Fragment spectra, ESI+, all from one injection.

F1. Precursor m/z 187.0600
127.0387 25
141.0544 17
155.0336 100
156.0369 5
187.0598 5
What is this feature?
C8H11O5+; most likely C8H10O5 as [M+H]+. No structure assigned. Estimated probability 0.95. Observed at 303 s.
Assigned peaks: m/z 187.0598 C8H11O5+ precursor | m/z 155.0336 C7H7O4+ (CH4O lost) | m/z 141.0544 C7H9O3+ (CH2O2 lost) | m/z 127.0387 C6H7O3+ (C2H4O2 lost)
Ranked candidates for C8H10O5 [M+H]+: 0.08 5,6-dimethoxybenzene-1,2,4-triol, COc1c(O)cc(O)c(O)c1OC | 0.07 3,6-dimethoxybenzene-1,2,4-triol, COc1cc(O)c(OC)c(O)c1O (in silico) | 0.04 2,4-dimethoxybenzene-1,3,5-triol, COc1c(O)cc(O)c(OC)c1O | 0.04 4R-Talactone B, COC(=O)CC1=C(O)C(=O)OC1C | 0.77 none of these

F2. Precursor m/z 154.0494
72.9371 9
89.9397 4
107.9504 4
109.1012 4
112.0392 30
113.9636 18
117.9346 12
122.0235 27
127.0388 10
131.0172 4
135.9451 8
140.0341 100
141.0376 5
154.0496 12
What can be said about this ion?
C7H8NO3+; most likely C7H7NO3 as [M+H]+. No structure assigned. Estimated probability 0.94. Observed at 314 s.
Assigned peaks: m/z 154.0496 C7H8NO3+ precursor | m/z 140.0341 C6H6NO3+ (CH2 lost) | m/z 127.0388 C6H7O3+ (HCN lost) | m/z 122.0235 C6H4NO2+ (CH4O lost) | m/z 112.0392 C5H6NO2+ (C2H2O lost)

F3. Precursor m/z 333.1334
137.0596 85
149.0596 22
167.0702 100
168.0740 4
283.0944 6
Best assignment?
Ion formula C18H21O6+; adduct and structure open. Estimated probability 1.00. Observed at 315 s.
Assigned peaks: m/z 167.0702 C9H11O3+ | m/z 149.0596 C9H9O2+ | m/z 137.0596 C8H9O2+

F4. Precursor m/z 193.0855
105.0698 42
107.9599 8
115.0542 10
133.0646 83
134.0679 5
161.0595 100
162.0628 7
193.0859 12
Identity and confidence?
Ion formula C11H13O3+; adduct and structure open. Class: Phenols. Estimated probability 1.00. Observed at 318 s.
Assigned peaks: m/z 193.0859 C11H13O3+ precursor | m/z 161.0595 C10H9O2+ (CH4O lost) | m/z 133.0646 C9H9O+ (C2H4O2 lost) | m/z 115.0542 C9H7+ (C2H6O3 lost) | m/z 105.0698 C8H9+ (C3H4O3 lost)

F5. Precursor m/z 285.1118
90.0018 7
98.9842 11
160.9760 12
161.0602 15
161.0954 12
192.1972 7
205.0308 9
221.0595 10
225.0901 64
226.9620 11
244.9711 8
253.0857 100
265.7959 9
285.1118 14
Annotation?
Ion formula C17H17O4+; adduct and structure open. Estimated probability 1.00. Observed at 318 s.
Assigned peaks: m/z 285.1118 C17H17O4+ precursor | m/z 253.0857 C16H13O3+ (CH4O lost) | m/z 225.0901 C15H13O2+ (C2H4O2 lost) | m/z 221.0595 C15H9O2+ (C2H8O2 lost) | m/z 161.0954 C11H13O+ | m/z 161.0602 C10H9O2+

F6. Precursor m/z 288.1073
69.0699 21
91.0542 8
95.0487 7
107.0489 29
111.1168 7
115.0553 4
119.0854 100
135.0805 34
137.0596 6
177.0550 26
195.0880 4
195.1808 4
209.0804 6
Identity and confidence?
Best ion formula, uncertain: C12H18NO7+. Estimated probability 0.53. Observed at 320 s.
Assigned peaks: m/z 209.0804 C11H13O4+ (CH5NO3 lost) | m/z 177.0550 C10H9O3+ | m/z 137.0596 C8H9O2+ | m/z 135.0805 C9H11O+ | m/z 119.0854 C9H11+ | m/z 111.1168 C8H15+ | m/z 107.0489 C7H7O+ | m/z 95.0487 C6H7O+ | m/z 91.0542 C7H7+ | m/z 69.0699 C5H9+

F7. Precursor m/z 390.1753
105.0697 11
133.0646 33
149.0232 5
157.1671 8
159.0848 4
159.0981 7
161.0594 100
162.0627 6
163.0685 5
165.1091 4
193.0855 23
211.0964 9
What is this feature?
[M+NH4]+ of C17H24O9. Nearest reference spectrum Syringin, COc1cc(C=CCO)cc(OC)c1OC1OC(CO)C(O)C(O)C1O; the fit is partial, so an isomer is as likely. Class: Organic oxygen compounds / Organooxygen compounds. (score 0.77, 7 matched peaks). Observed at 321 s.
Assigned peaks: m/z 211.0964 C11H15O4+ | m/z 193.0855 C11H13O3+ | m/z 161.0594 C10H9O2+ | m/z 133.0646 C9H9O+ | m/z 105.0697 C8H9+

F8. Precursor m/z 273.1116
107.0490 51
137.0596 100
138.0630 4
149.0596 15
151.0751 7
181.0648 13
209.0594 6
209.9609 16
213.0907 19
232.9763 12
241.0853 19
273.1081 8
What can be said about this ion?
Ion formula C16H17O4+; adduct and structure open. Estimated probability 1.00. Observed at 327 s.
Assigned peaks: m/z 241.0853 C15H13O3+ (CH4O lost) | m/z 213.0907 C14H13O2+ (C2H4O2 lost) | m/z 209.0594 C14H9O2+ (C2H8O2 lost) | m/z 181.0648 C13H9O+ (C3H8O3 lost) | m/z 151.0751 C9H11O2+ | m/z 149.0596 C9H9O2+ | m/z 137.0596 C8H9O2+ | m/z 107.0490 C7H7O+

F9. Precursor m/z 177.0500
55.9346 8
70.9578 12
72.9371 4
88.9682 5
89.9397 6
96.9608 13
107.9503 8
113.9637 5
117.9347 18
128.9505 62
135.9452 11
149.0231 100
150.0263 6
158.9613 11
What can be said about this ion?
Unassigned. Observed at 329 s.

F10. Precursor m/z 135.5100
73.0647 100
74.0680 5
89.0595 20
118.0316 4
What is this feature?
Unknown. Observed at 338 s.

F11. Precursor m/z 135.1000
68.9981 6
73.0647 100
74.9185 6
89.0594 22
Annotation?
No annotation. Observed at 342 s.

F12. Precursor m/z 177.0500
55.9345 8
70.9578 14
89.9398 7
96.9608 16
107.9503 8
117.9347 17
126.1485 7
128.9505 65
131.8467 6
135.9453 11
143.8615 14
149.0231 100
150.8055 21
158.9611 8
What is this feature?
No confident match or formula. Observed at 342 s.

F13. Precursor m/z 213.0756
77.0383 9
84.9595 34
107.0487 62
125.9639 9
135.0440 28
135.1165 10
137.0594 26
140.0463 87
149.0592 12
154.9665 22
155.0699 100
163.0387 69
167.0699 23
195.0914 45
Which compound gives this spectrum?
C10H13O5+; most likely C10H12O5 as [M+H]+. No structure assigned. Estimated probability 0.96. Observed at 344 s.
Assigned peaks: m/z 167.0699 C9H11O3+ (CH2O2 lost) | m/z 163.0387 C9H7O3+ (CH6O2 lost) | m/z 155.0699 C8H11O3+ (C2H2O2 lost) | m/z 149.0592 C9H9O2+ (CH2O2 + H2O lost) | m/z 140.0463 C7H8O3+• | m/z 137.0594 C8H9O2+ (C2H4O3 lost) | m/z 135.0440 C8H7O2+ (C2H6O3 lost) | m/z 107.0487 C7H7O+ | m/z 77.0383 C6H5+
Ranked candidates for C10H12O5 [M+H]+: 0.34 Danielone, COc1cc(C(=O)CO)cc(OC)c1O | 0.66 none of these

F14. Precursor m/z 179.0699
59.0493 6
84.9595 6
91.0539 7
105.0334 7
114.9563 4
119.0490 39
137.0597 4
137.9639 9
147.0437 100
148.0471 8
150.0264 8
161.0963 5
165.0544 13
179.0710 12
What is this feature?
Ion formula C10H11O3+; adduct and structure open. Class: Cinnamic acids and derivatives. Estimated probability 1.00. Observed at 347 s.
Assigned peaks: m/z 179.0710 C10H11O3+ precursor | m/z 165.0544 C9H9O3+ (CH2 lost) | m/z 147.0437 C9H7O2+ (CH4O lost) | m/z 137.0597 C8H9O2+ (C2H2O lost) | m/z 119.0490 C8H7O+ (C2H4O2 lost) | m/z 105.0334 C7H5O+ (C3H6O2 lost) | m/z 91.0539 C7H7+ (C3H4O3 lost) | m/z 59.0493 C3H7O+

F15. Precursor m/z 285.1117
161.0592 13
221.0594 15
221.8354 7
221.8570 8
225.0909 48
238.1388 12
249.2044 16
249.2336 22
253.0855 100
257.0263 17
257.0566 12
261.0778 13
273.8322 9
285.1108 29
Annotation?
Ion formula C17H17O4+; adduct and structure open. Estimated probability 0.95. Observed at 350 s.
Assigned peaks: m/z 285.1108 C17H17O4+ precursor | m/z 253.0855 C16H13O3+ (CH4O lost) | m/z 225.0909 C15H13O2+ (C2H4O2 lost) | m/z 221.0594 C15H9O2+ (C2H8O2 lost) | m/z 161.0592 C10H9O2+

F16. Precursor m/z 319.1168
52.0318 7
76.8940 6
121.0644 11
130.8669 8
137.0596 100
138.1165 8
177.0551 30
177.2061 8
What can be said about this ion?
Ion formula C17H19O6+; adduct and structure open. Estimated probability 0.94. Observed at 352 s.
Assigned peaks: m/z 177.0551 C10H9O3+ | m/z 137.0596 C8H9O2+ | m/z 121.0644 C8H9O+

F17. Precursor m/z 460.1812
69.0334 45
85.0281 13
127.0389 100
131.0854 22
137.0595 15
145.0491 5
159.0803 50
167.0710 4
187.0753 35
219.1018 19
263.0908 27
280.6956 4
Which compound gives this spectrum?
C20H30NO11+; most likely C20H26O11 as [M+NH4]+. No structure assigned. Estimated probability 0.96. Observed at 353 s.
Assigned peaks: m/z 263.0908 C14H15O5+ | m/z 219.1018 C13H15O3+ | m/z 187.0753 C12H11O2+ | m/z 167.0710 C9H11O3+ | m/z 159.0803 C11H11O+ | m/z 145.0491 C6H9O4+ | m/z 137.0595 C8H9O2+ | m/z 131.0854 C10H11+ | m/z 127.0389 C6H7O3+ | m/z 85.0281 C4H5O2+ | m/z 69.0334 C4H5O+

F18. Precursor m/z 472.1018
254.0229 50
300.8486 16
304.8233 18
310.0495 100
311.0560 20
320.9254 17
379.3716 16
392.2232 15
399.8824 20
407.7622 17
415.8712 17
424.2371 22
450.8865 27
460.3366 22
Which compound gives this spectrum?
Not annotated. Observed at 358 s.

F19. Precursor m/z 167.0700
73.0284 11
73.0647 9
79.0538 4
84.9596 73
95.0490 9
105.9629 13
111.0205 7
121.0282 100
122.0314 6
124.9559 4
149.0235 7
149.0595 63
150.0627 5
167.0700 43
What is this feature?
Ion formula C9H11O3+; adduct and structure open. Class: Organooxygen compounds. May be an in-source fragment. Estimated probability 1.00. Observed at 367 s.
Assigned peaks: m/z 167.0700 C9H11O3+ precursor | m/z 149.0595 C9H9O2+ (H2O lost) | m/z 121.0282 C7H5O2+ (C2H6O lost) | m/z 95.0490 C6H7O+ (C3H4O2 lost) | m/z 79.0538 C6H7+ (C3H4O3 lost) | m/z 73.0284 C3H5O2+ (C6H6O lost)

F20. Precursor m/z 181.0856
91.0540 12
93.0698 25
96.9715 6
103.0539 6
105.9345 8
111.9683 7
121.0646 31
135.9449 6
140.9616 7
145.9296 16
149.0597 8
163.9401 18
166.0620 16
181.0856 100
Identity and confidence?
Ion formula C10H13O3+; adduct and structure open. Estimated probability 0.98. Observed at 368 s.
Assigned peaks: m/z 181.0856 C10H13O3+ precursor | m/z 166.0620 C9H10O3+• | m/z 149.0597 C9H9O2+ (CH4O lost) | m/z 121.0646 C8H9O+ (C2H4O2 lost) | m/z 103.0539 C8H7+ (C2H6O3 lost) | m/z 93.0698 C7H9+ (C3H4O3 lost) | m/z 91.0540 C7H7+ (C3H6O3 lost)

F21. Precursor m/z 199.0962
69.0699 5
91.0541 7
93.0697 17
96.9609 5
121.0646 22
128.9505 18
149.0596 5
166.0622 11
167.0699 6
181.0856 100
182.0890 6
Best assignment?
C10H15O4+; most likely C10H14O4 as [M+H]+. No structure assigned. Class: Phenols. Estimated probability 0.99. Observed at 368 s.
Assigned peaks: m/z 181.0856 C10H13O3+ (H2O lost) | m/z 167.0699 C9H11O3+ (CH4O lost) | m/z 166.0622 C9H10O3+• | m/z 149.0596 C9H9O2+ (CH6O2 lost) | m/z 121.0646 C8H9O+ (C2H6O3 lost) | m/z 93.0697 C7H9+ | m/z 91.0541 C7H7+ | m/z 69.0699 C5H9+

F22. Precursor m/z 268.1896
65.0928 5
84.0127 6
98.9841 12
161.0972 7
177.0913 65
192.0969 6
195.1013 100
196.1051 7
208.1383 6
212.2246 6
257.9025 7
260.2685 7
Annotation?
Ion formula C15H26NO3+; adduct and structure open. Estimated probability 0.99. Observed at 372 s.
Assigned peaks: m/z 195.1013 C11H15O3+ (C4H11N lost)

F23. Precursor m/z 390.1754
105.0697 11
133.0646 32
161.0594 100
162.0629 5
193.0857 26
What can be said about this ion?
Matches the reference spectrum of Syringin. Formula C17H24O9, ion [M+NH4]+, structure COc1cc(C=CCO)cc(OC)c1OC1OC(CO)C(O)C(O)C1O. Regioisomers cannot be ruled out by MS2. Class: Organooxygen compounds. Observed at 373 s.
Assigned peaks: m/z 193.0857 C11H13O3+ | m/z 161.0594 C10H9O2+ | m/z 133.0646 C9H9O+ | m/z 105.0697 C8H9+

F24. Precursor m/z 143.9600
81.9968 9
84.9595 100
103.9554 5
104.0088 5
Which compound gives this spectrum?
Unassigned. Observed at 374 s.

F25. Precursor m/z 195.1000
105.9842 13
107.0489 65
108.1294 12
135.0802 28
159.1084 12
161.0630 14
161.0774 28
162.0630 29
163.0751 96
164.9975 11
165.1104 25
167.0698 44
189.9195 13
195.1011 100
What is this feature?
Unknown. Observed at 374 s.

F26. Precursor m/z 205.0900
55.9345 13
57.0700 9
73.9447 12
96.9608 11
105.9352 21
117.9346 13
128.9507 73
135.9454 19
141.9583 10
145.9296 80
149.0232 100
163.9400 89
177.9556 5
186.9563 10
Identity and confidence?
Unassigned. Observed at 375 s.

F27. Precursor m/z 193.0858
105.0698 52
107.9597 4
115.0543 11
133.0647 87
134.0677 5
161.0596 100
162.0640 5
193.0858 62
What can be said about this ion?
Ion formula C11H13O3+; adduct and structure open. Class: Phenols. Estimated probability 1.00. May be an in-source fragment of F23. Observed at 376 s.
Assigned peaks: m/z 193.0858 C11H13O3+ precursor | m/z 161.0596 C10H9O2+ (CH4O lost) | m/z 133.0647 C9H9O+ (C2H4O2 lost) | m/z 115.0543 C9H7+ (C2H6O3 lost) | m/z 105.0698 C8H9+ (C3H4O3 lost)

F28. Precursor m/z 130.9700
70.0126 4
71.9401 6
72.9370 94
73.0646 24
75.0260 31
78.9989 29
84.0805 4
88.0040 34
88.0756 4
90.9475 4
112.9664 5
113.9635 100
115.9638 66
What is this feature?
Not annotated. Observed at 385 s.

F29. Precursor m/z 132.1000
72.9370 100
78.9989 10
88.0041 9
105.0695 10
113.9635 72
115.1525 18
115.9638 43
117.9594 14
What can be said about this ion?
Not annotated. Observed at 386 s.

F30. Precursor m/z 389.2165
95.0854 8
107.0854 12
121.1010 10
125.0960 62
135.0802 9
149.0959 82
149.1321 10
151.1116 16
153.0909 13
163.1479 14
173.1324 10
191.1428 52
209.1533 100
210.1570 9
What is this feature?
C19H33O8+; most likely C19H32O8 as [M+H]+. No structure assigned. Class: Fatty Acyls. Estimated probability 0.99. Observed at 404 s.
Assigned peaks: m/z 209.1533 C13H21O2+ | m/z 191.1428 C13H19O+ | m/z 173.1324 C13H17+ | m/z 163.1479 C12H19+ | m/z 153.0909 C9H13O2+ | m/z 151.1116 C10H15O+ | m/z 149.1321 C11H17+ | m/z 149.0959 C10H13O+ | m/z 135.0802 C9H11O+ | m/z 125.0960 C8H13O+ | m/z 121.1010 C9H13+ | m/z 107.0854 C8H11+ | m/z 95.0854 C7H11+

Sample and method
Organisms in the study include: Bacteria, Fungi
Instrument: Q Exactive Plus
Run details: method: reverse phase LC-MS/MS, Q Exactive Plus; extract: 50% methanol soak; material: wood shavings extract
Study: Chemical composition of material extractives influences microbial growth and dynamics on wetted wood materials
Keywords: metabolomics, built environment, wood
